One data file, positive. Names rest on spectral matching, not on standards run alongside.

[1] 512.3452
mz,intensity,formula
70.065,63,C4H8N+
72.081,5,C4H10N+
86.097,44,C5H12N+
120.081,7,
143.118,14,C7H15N2O+
171.113,10,C8H15N2O2+
183.149,4,C10H19N2O+
229.155,100,C11H21N2O3+
230.158,12,
342.239,6,C17H32N3O4+ (loss of C8H14N2O2)
C25H46N5O6+; most likely C25H45N5O6 as [M+H]+. No structure assigned. (p = 0.98). RT 184 s.

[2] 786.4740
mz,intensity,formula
70.065,26,C4H8N+
72.081,16,C4H10N+
84.045,6,C4H6NO+
86.097,93,C5H12N+
101.071,23,C4H9N2O+
105.066,4,C3H9N2O2+
118.086,6,C5H12NO2+
120.081,12,
136.075,5,C8H10NO+
141.102,5,C7H13N2O+
155.118,11,C8H15N2O+
183.112,15,C9H15N2O2+
196.145,4,C10H18N3O+
197.129,5,C10H17N2O2+
200.139,100,C9H18N3O2+
201.123,5,C9H17N2O3+
216.098,32,
228.134,57,C10H18N3O3+
231.171,4,C11H23N2O3+
311.173,4,
329.181,14,
341.218,23,
C35H64N9O11+; most likely C35H63N9O11 as [M+H]+. No structure assigned. Likely class: Carboxylic acids and derivatives. (p = 0.91). RT 185 s.

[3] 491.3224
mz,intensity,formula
70.065,20,C4H8N+
72.081,20,C4H10N+
86.096,100,C5H12N+
116.070,10,C5H10NO2+
120.081,58,
121.084,5,
185.165,13,C10H21N2O+
213.160,11,C11H21N2O2+
219.149,6,C13H19N2O+
231.170,15,C11H23N2O3+
233.164,32,C14H21N2O+
247.144,6,C14H19N2O2+
261.160,24,C15H21N2O2+
262.163,6,
279.170,10,C15H23N2O3+
C26H43N4O5+; most likely C26H42N4O5 as [M+H]+. No structure assigned. Likely class: Polypeptides. (p = 0.99). RT 190 s.

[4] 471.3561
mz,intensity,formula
70.065,16,C4H8N+
72.081,7,C4H10N+
86.096,100,C5H12N+
87.100,4,
110.071,4,C5H8N3+
120.081,5,
177.054,4,C10H9O3+
180.102,19,C10H14NO2+
187.107,10,C8H15N2O3+
188.071,5,C11H10NO2+
199.180,29,C11H23N2O+
227.175,31,C12H23N2O2+
245.186,22,C12H25N2O3+
303.171,5,
347.160,5,
C24H47N4O5+; most likely C24H46N4O5 as [M+H]+. No structure assigned. (p = 0.95). RT 191 s.

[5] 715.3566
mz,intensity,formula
70.065,59,C4H8N+
72.081,12,C4H10N+
86.097,45,C5H12N+
101.071,5,C4H9N2O+
116.071,5,C5H10NO2+
120.081,15,
125.071,24,C6H9N2O+
130.065,42,C9H8N+
132.081,12,C9H10N+
159.092,100,C10H11N2+
160.095,6,
170.060,38,C11H8NO+
183.113,5,C9H15N2O2+
228.135,20,C10H18N3O3+
229.119,12,
239.118,18,C15H15N2O+
256.144,27,C15H18N3O+
284.139,33,C16H18N3O2+
294.123,18,C17H16N3O2+
298.117,4,
315.144,11,
470.220,5,
C37H47N8O7+; most likely C37H46N8O7 as [M+H]+. No structure assigned. (p = 0.98). RT 192 s.

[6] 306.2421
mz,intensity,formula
58.066,13,C3H8N+
81.070,2,C6H9+
91.054,48,C7H7+
92.057,3,
93.070,2,C7H9+
95.085,3,C7H11+
109.101,2,C8H13+ (loss of C11H19NO2)
135.117,2,C10H15+ (loss of C9H17NO2)
214.180,25,C12H24NO2+ (loss of C7H8)
215.183,4,
306.242,100,precursor
C19H32NO2+; most likely C19H32NO2 as [M]+. No structure assigned. Likely class: Benzene and substituted derivatives. (p = 0.96). RT 194 s.
Chance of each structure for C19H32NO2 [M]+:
0.21 C[N+](C)(CCCCCCCCCC(=O)O)Cc1ccccc1 (in silico)
0.79 none of these

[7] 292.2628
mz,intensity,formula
58.066,15,C3H8N+
91.054,49,C7H7+
92.058,3,
200.201,24,C12H26NO+ (loss of C7H8)
201.205,3,
292.263,100,precursor
C19H34NO+; most likely C19H34NO as [M]+. No structure assigned. Likely class: Benzene and substituted derivatives. (p = 0.97). RT 196 s.
Chance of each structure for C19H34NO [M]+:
0.22 C[N+](C)(CCCCCCCCCCO)Cc1ccccc1 (in silico)
0.78 none of these

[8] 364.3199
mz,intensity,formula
57.070,5,C4H9+
58.066,11,C3H8N+
67.054,2,C5H7+
69.070,2,C5H9+
70.066,2,C4H8N+
81.070,7,C6H9+
85.065,4,C5H9O+
86.096,5,C5H12N+
91.054,36,C7H7+
95.085,9,C7H11+
107.086,4,C8H11+
109.101,4,C8H13+
120.081,4,
123.117,4,C9H15+
135.117,4,C10H15+
149.023,4,
149.132,2,C11H17+
254.247,5,C16H32NO+ (loss of C7H10O)
256.263,5,C16H34NO+ (loss of C7H8O)
272.258,15,C16H34NO2+ (loss of C7H8)
273.261,2,
364.321,100,precursor
The ion is C23H42NO2+. Likely class: Benzene and substituted derivatives. (p = 1.00). RT 198 s.

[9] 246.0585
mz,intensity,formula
124.087,30,
212.070,4,C13H10NO2+ (loss of H2S)
228.048,100,C13H10NOS+ (loss of H2O)
229.051,18,
246.058,51,precursor
C13H12NO2S+; most likely C13H11NO2S as [M+H]+. No structure assigned. (p = 0.96). RT 200 s.

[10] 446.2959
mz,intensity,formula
56.050,14,C3H6N+
67.054,9,C5H7+
70.065,30,C4H8N+
81.070,13,C6H9+
86.097,13,C5H12N+
93.070,6,C7H9+
95.086,11,C7H11+
99.081,7,C6H11O+
102.055,24,C4H8NO2+
104.053,46,C4H10NS+
109.101,10,C8H13+
116.071,9,C5H10NO2+
118.086,55,C5H12NO2+
124.076,8,C7H10NO+
131.049,7,C9H7O+
133.032,52,C5H9O2S+
134.045,7,C4H8NO4+
150.058,100,C5H12NO2S+
217.119,8,
279.231,7,C18H31O2+ (loss of C5H13NO3S)
446.300,8,
C23H44NO5S+; most likely C23H43NO5S as [M+H]+. No structure assigned. Likely class: Carboxylic acids and derivatives. (p = 0.90). RT 202 s.

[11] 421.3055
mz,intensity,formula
70.065,13,C4H8N+
72.081,4,C4H10N+
81.070,4,C6H9+
84.081,3,C5H10N+
86.097,16,C5H12N+
91.925,3,
93.070,4,C7H9+
107.049,2,C7H7O+
107.085,2,C8H11+
109.065,2,C7H9O+
109.101,2,C8H13+
116.071,2,C5H10NO2+
120.080,4,
121.101,2,C9H13+
143.085,2,C11H11+
157.100,2,
215.140,2,C10H19N2O3+
255.175,2,
309.176,3,
311.086,2,
403.294,3,C24H39N2O3+ (loss of H2O)
421.304,100,precursor
C24H41N2O4+; most likely C24H40N2O4 as [M+H]+. No structure assigned. (p = 0.72). RT 204 s.

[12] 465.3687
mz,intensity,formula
58.066,3,C3H8N+
70.065,3,
75.092,4,C3H11N2+
76.039,3,
112.076,17,C6H10NO+
114.091,6,C6H12NO+
293.225,2,
311.237,3,
319.242,5,C24H31+ (loss of C3H18N2O4)
337.253,4,C24H33O+ (loss of C3H16N2O3)
394.310,36,C27H40NO+ (loss of H9NO3)
395.314,12,
411.336,8,C27H43N2O+ (loss of 3 H2O)
412.321,25,C27H42NO2+ (loss of 2 H2O + NH3)
413.324,7,
429.348,17,
430.334,12,C27H44NO3+ (loss of H2O + NH3)
431.335,4,
447.358,16,
448.344,10,C27H46NO4+ (loss of NH3)
449.344,3,
465.369,100,precursor
Level 3: C27H48N2O4 | [M+H]+ | 1,3-diaminopropane-CA or isomer | CC(CCC(=O)NCCCN)C1CCC2C3C(O)CC4CC(O)CCC4(C)C3CC(O)C12C. RT 206 s.

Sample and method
Source: Mus musculus
Acquired on: Q Exactive
Study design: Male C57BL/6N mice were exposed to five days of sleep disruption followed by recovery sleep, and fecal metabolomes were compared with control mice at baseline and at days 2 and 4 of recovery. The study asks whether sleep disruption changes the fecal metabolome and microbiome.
Method: C18 UHPLC, Q Exactive, positive mode
Strain: C57BL/6N
Material: feces
Title: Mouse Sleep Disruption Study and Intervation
Tags: Sleep Disruption
